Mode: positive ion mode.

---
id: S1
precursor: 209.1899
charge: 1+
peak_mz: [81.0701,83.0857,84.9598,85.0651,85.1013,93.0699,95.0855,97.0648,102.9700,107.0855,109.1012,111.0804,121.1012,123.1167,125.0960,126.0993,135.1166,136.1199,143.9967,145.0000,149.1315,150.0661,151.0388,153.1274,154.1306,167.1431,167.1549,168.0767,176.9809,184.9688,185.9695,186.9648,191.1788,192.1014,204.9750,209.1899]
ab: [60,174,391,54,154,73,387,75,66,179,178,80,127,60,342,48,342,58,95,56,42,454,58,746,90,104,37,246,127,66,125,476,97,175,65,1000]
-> Ion formula C14H25O+; adduct and structure open. tR 9.4 min.
Chance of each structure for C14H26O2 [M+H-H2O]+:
  30% 2,4,7,9-Tetramethyl-5-decyne-4,7-diol, CC(C)CC(C)(O)C#CC(C)(O)CC(C)C
  70% none of these

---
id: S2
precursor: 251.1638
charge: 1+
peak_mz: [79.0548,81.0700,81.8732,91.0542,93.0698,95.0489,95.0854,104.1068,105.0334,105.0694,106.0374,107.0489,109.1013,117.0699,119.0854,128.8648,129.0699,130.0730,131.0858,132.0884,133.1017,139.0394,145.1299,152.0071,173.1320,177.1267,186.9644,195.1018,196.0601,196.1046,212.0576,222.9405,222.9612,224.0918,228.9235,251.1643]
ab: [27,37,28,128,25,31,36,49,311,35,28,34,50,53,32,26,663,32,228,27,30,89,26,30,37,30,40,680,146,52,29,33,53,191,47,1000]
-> Likely formula C15H22O3 ([M+H]+, ion C15H23O3+). tR 9.7 min.

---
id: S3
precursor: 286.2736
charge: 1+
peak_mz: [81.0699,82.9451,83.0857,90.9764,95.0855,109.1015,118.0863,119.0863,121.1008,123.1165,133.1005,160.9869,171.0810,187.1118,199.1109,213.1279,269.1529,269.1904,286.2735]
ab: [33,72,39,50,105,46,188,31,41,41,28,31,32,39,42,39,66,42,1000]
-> Ion formula C17H36NO2+; adduct and structure open. tR 9.9 min.

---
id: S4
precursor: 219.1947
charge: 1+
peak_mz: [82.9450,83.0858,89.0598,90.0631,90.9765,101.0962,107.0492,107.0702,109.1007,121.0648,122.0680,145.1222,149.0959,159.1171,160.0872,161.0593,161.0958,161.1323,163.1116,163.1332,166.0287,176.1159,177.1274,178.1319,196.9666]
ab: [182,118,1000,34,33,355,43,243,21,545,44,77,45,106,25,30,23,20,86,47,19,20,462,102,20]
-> Likely formula C12H26O3 ([M+H]+, ion C12H27O3+). Likely class: Organooxygen compounds. tR 9.9 min.

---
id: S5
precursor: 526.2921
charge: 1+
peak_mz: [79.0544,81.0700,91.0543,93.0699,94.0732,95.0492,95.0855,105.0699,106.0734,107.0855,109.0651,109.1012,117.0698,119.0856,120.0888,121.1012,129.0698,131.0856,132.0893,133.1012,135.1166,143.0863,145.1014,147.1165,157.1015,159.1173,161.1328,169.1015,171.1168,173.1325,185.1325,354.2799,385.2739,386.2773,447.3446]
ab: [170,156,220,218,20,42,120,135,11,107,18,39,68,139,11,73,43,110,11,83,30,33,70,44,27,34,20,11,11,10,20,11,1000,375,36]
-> [M+H]+ of LPE 22:6, C27H44NO7P (rule-based lipid annotation). Double-bond position and branching are not determined. tR 9.9 min.

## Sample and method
Source given for the study: environmental samples
Mass spectrometer: Q Exactive
Preparation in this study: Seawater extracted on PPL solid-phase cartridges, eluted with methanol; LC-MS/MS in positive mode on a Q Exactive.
This injection: material: seawater dissolved organic matter; extract: PPL solid-phase extraction; method: positive mode
Title: Marine DOM Hawaii K-Bay Survey
